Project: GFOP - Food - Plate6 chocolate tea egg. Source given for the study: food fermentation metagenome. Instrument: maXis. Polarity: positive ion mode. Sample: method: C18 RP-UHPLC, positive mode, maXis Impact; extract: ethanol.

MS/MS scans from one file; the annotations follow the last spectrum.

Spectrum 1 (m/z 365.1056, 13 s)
365.106 [9999] "C12H22NaO11+ (precursor)"; 205.068 [1141] "C6H14NaO6+"; 347.095 [329] "C12H20NaO10+"; 305.083 [206] "C10H18NaO9+"; 203.052 [109] "C6H12NaO6+"; 185.042 [93] "C6H10NaO5+"
Spectrum 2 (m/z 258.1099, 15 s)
124.999 [9999] "C2H6O4P+"; 184.073 [6225] "C5H15NO4P+ phosphocholine head group"; 104.106 [5102] "C5H14NO+ choline"; 86.096 [1847] "C5H12N+"; 98.984 [1163] "H4O4P+"; 258.112 [638] "C8H21NO6P+ (precursor)"; 166.063 [571] "C5H13NO3P+ from *P(=O)([O-])OCC[N+](C)(C)C"; 143.010 [395]; 185.076 [257]
Spectrum 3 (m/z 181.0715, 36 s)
138.066 [9999] "C6H8N3O+"; 181.071 [7031] "C7H9N4O2+ (precursor)"; 110.070 [2851] "C5H8N3+"; 163.061 [1974] "C7H7N4O+"; 123.042 [1667]; 122.059 [1180]; 135.065 [957] "C6H7N4+"; 113.033 [878] "C4H5N2O2+"; 137.081 [839] "C6H9N4+"; 108.055 [720] "C5H6N3+"; 83.060 [448] "C4H7N2+"; 109.040 [404]; 139.070 [372]; 124.048 [249]; 109.062 [214]; 148.037 [209]; 96.056 [202]; 134.095 [202]
Spectrum 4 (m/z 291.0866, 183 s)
139.038 [9999] "C7H7O3+"; 123.043 [6835] "C7H7O2+"; 147.043 [3457] "C9H7O2+"; 161.060 [2334] "C10H9O2+"; 207.064 [1556] "C11H11O4+"; 179.072 [945]; 165.056 [898]; 119.050 [709]; 189.056 [670]; 143.047 [654]; 148.051 [459]; 140.043 [409]; 124.044 [387]; 162.064 [349]; 135.043 [310] "C8H7O2+"; 163.038 [305] "C9H7O3+"; 177.057 [299]; 95.048 [291]; 133.063 [263]; 111.044 [239] "C6H7O2+"
Spectrum 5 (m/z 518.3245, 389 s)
184.073 [9999] "C5H15NO4P+"; 518.326 [2355] "C26H49NO7P+ (precursor)"; 104.106 [1752] "C5H14NO+"; 500.311 [589] "C26H47NO6P+"; 185.076 [490]; 125.000 [481] "C2H6O4P+"; 258.110 [282]; 335.256 [251]
Spectrum 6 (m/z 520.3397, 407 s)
184.073 [9999] "C5H15NO4P+"; 520.340 [2859] "C26H51NO7P+ (precursor)"; 104.106 [1846] "C5H14NO+"; 185.076 [631]; 502.329 [589] "C26H49NO6P+"; 124.999 [537] "C2H6O4P+"; 337.274 [392]; 258.110 [330]; 86.096 [273]
Spectrum 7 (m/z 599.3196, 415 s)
339.289 [9999] "C21H39O3+"; 340.293 [2330]; 155.010 [1216] "C3H8O5P+"; 265.252 [592] "C18H33O+"; 261.036 [376]; 335.074 [359]; 98.983 [313]; 341.295 [312]; 173.021 [280]
Spectrum 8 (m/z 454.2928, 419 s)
313.273 [9999] "C19H37O3+"; 314.278 [1833]; 282.282 [1377]; 283.278 [728]; 155.010 [453] "C3H8O5P+"; 216.062 [332]; 313.219 [290]
Spectrum 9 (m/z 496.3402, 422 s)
184.073 [9999] "C5H15NO4P+"; 104.106 [2165] "C5H14NO+"; 496.339 [1813] "C24H51NO7P+ (precursor)"; 185.077 [617]; 313.272 [565] "C19H37O3+"; 124.999 [548] "C2H6O4P+"; 478.325 [400]; 86.096 [397]; 258.110 [229]
Spectrum 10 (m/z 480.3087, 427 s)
339.289 [9999] "C21H39O3+"; 340.293 [2333]; 313.272 [1484] "C19H37O3+"; 308.295 [1293] "C20H38NO+"; 341.292 [520]; 173.016 [451]; 247.241 [365]; 309.297 [343]
Spectrum 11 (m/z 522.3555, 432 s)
184.073 [9999] "C5H15NO4P+"; 104.106 [2115] "C5H14NO+"; 522.355 [2015] "C26H53NO7P+ (precursor)"; 124.999 [608] "C2H6O4P+"; 185.076 [596]; 339.288 [408] "C21H39O3+"; 86.096 [402] "C5H12N+"; 504.343 [396]; 258.110 [256]
Spectrum 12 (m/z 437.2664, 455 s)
339.290 [9999] "C21H39O3+"; 155.009 [4231] "C3H8O5P+"; 98.983 [2595]; 340.295 [1954]; 265.253 [1227]; 121.101 [970] "C9H13+"; 135.116 [910] "C10H15+"; 341.298 [586]; 173.021 [574] "C3H10O6P+"; 107.086 [563] "C8H11+"; 369.201 [556] "C16H34O7P+"; 95.086 [533]; 247.238 [451]; 83.085 [406] "C6H11+"; 387.223 [406]; 109.100 [388]; 153.128 [384]; 179.179 [332]; 149.134 [324]; 137.130 [317]; 123.116 [302]
Spectrum 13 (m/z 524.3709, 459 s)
184.073 [9999] "C5H15NO4P+"; 524.370 [2123] "C26H55NO7P+ (precursor)"; 104.107 [2055] "C5H14NO+"; 185.077 [628]; 506.363 [435]; 125.000 [413] "C2H6O4P+"; 86.096 [371]; 341.307 [364]; 258.108 [361]
Spectrum 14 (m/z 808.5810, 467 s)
808.582 [9999] "C44H84NNaO8P+ (precursor)"; 184.072 [7118]; 749.510 [5117] "C41H75NaO8P+"; 146.981 [5043] "C2H5NaO4P+"; 625.518 [4040] "C41H69O4+"; 750.513 [2534]; 603.536 [2433] "C42H69NO+•"; 626.515 [1889]; 502.330 [898]; 627.520 [791]; 751.517 [778]; 604.535 [765]; 86.097 [551] "C5H12N+"; 164.994 [462]; 185.074 [393]; 465.248 [372]; 506.365 [368]; 605.539 [368]; 506.281 [334] "C22H46NNaO8P+"
Spectrum 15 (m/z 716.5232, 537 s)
184.072 [9999] "C5H15NO4P+"; 575.502 [6279] "C37H67O4+"; 576.507 [3112]; 577.515 [2512] "C37H69O4+"; 578.519 [919]; 579.533 [662] "C37H71O4+"; 282.279 [370]; 580.538 [325]; 308.293 [322]; 576.450 [303]; 265.251 [280]; 185.073 [263]; 239.242 [255]; 123.117 [230]
Spectrum 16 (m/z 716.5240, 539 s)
575.504 [9999] "C37H67O4+"; 184.072 [8632] "C5H15NO4P+"; 576.506 [4411]; 577.519 [1633] "C37H69O4+"; 578.525 [1067]; 579.531 [714] "C37H71O4+"; 239.241 [522]; 185.076 [467]; 306.279 [428] "C20H36NO+"; 95.083 [397]; 135.117 [363]; 280.263 [355]; 265.254 [327]; 282.284 [312]; 340.297 [293]; 123.114 [267]; 313.269 [247]; 337.271 [239]; 339.290 [208]; 149.136 [202]
Spectrum 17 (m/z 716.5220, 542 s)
575.503 [9999] "C37H67O4+"; 184.072 [7260] "C5H15NO4P+"; 576.508 [3684]; 577.513 [1753]; 579.529 [575] "C37H71O4+"; 239.238 [516]; 185.075 [443]; 123.116 [381]; 313.272 [348]; 263.238 [307]; 109.101 [296]; 282.279 [294]; 306.277 [278]; 307.284 [255]; 337.275 [240]; 265.250 [220]; 576.450 [220]; 578.521 [218]; 111.119 [202]; 163.148 [200]
Spectrum 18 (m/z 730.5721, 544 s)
184.073 [9999] "C5H15NO4P+"; 589.555 [4565] "C39H73O3+"; 590.556 [1896]; 591.560 [453]; 185.077 [420]; 337.275 [370]; 589.450 [256]
Spectrum 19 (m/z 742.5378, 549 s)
605.550 [9999] "C39H73O4+"; 606.553 [2800]; 184.073 [2270] "C5H15NO4P+"; 601.521 [1185]; 602.524 [573]; 308.295 [491] "C20H38NO+"; 265.251 [462] "C18H33O+"; 339.289 [387]; 603.534 [379]; 267.269 [353]; 341.305 [229]
Spectrum 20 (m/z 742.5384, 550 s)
605.550 [9999] "C39H73O4+"; 184.073 [2878] "C5H15NO4P+"; 606.554 [2727]; 601.518 [2014] "C39H69O4+"; 602.522 [846]; 265.253 [607]; 308.295 [519] "C20H38NO+"; 603.532 [448] "C39H71O4+"; 339.288 [377]; 267.267 [348]; 341.304 [292]; 123.116 [245]; 95.085 [208]
Spectrum 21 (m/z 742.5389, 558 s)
605.551 [9999] "C39H73O4+"; 184.073 [8461] "C5H15NO4P+"; 601.520 [5947] "C39H69O4+"; 602.522 [2763]; 606.554 [2571]; 265.253 [871] "C18H33O+"; 603.528 [765]; 339.289 [622] "C21H39O3+"; 308.294 [600] "C20H38NO+"; 267.269 [449]; 185.075 [393]; 306.278 [320]; 109.100 [310]; 341.303 [298]; 95.084 [294]; 123.117 [282]; 135.117 [279]; 121.101 [267]; 247.244 [257]; 97.100 [227]; 263.237 [220]; 337.273 [218]; 149.132 [217]; 124.999 [211]; 604.535 [208]
Spectrum 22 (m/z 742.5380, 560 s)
605.551 [9999] "C39H73O4+"; 184.073 [9301] "C5H15NO4P+"; 601.519 [6367] "C39H69O4+"; 602.523 [2798]; 606.555 [2732]; 265.253 [842]; 603.529 [812]; 339.288 [514] "C21H39O3+"; 185.076 [502]; 308.295 [429] "C20H38NO+"; 95.084 [345]; 267.267 [339]; 306.280 [264]; 109.101 [251]; 337.274 [242]; 135.117 [237]; 121.101 [223]; 341.306 [222]; 263.237 [216]; 149.134 [210]

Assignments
1 (365.1056): C12H22NaO11+; most likely C12H22O11 as [M+Na]+. No structure assigned. Likely class: Fatty Acyls.
2 (258.1099): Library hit: Glycero-3-phosphocholine; C8H20NO6P; [M+H]+; C[N+](C)(C)CCOP(=O)([O-])OCC(O)CO.
3 (181.0715): [M+H]+ of Theobromine (C7H8N4O2); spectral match. Cn1cnc2c1c(=O)[nH]c(=O)n2C. Compound class: Organoheterocyclic compounds > Imidazopyrimidines.
4 (291.0866): C15H14O6, seen as [M+H]+. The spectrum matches epicatechin, Oc1cc(O)c2c(c1)OC(c1ccc(O)c(O)c1)C(O)C2 (MSI level 2). The isomer 3`,4,4`,5,7-Pentahydroxyflavan (Oc1cc(O)c2c(c1)OC(c1ccc(O)c(O)c1)CC2O) fits about as well.
5 (518.3245): Lipid: LPC 18:3 (C26H48NO7P, [M+H]+).
6 (520.3397): [M+H]+ of LPC 18:2, C26H50NO7P (rule-based lipid annotation).
7 (599.3196): C27H52O12P+; most likely C27H51O12P as [M+H]+. No structure assigned. Likely class: Glycerophospholipids.
8 (454.2928): Lipid: LPE 16:0 (C21H44NO7P, [M+H]+). Branching and the place of the chain on the backbone are not determined.
9 (496.3402): Lipid: LPC 16:0 (C24H50NO7P, [M+H]+).
10 (480.3087): Lipid: LPE 18:1 (C23H46NO7P, [M+H]+).
11 (522.3555): Lipid: LPC 18:1 (C26H52NO7P, [M+H]+). The chain is known only by its carbons and double bonds.
12 (437.2664): C21H42O7P+; most likely C21H41O7P as [M+H]+. No structure assigned. Likely class: Glycerophospholipids.
13 (524.3709): LPC 18:0, C26H54NO7P, [M+H]+; lysophosphatidylcholine by its class-specific fragments.
14 (808.5810): Formula only (level 4): C44H84NO8P, [M+Na]+.
15 (716.5232): Composition C39H75NO8P+; not identified further. Likely class: Glycerophospholipids. (p = 1.00)
16 (716.5240): Composition C39H75NO8P+; not identified further. Likely class: Glycerophospholipids. (p = 1.00)
17 (716.5220): Composition C39H75NO8P+; not identified further. Likely class: Glycerophospholipids. (p = 1.00)
18 (730.5721): Composition C41H81NO7P+; not identified further. Likely class: Glycerophospholipids.
19 (742.5378): Composition C41H77NO8P+; not identified further. (p = 0.98)
20 (742.5384): Composition C41H77NO8P+; not identified further. Likely class: Glycerophospholipids. (p = 0.98)
21 (742.5389): Composition C41H77NO8P+; not identified further. Likely class: Glycerophospholipids.
22 (742.5380): Composition C41H77NO8P+; not identified further. Likely class: Glycerophospholipids. (p = 0.98)
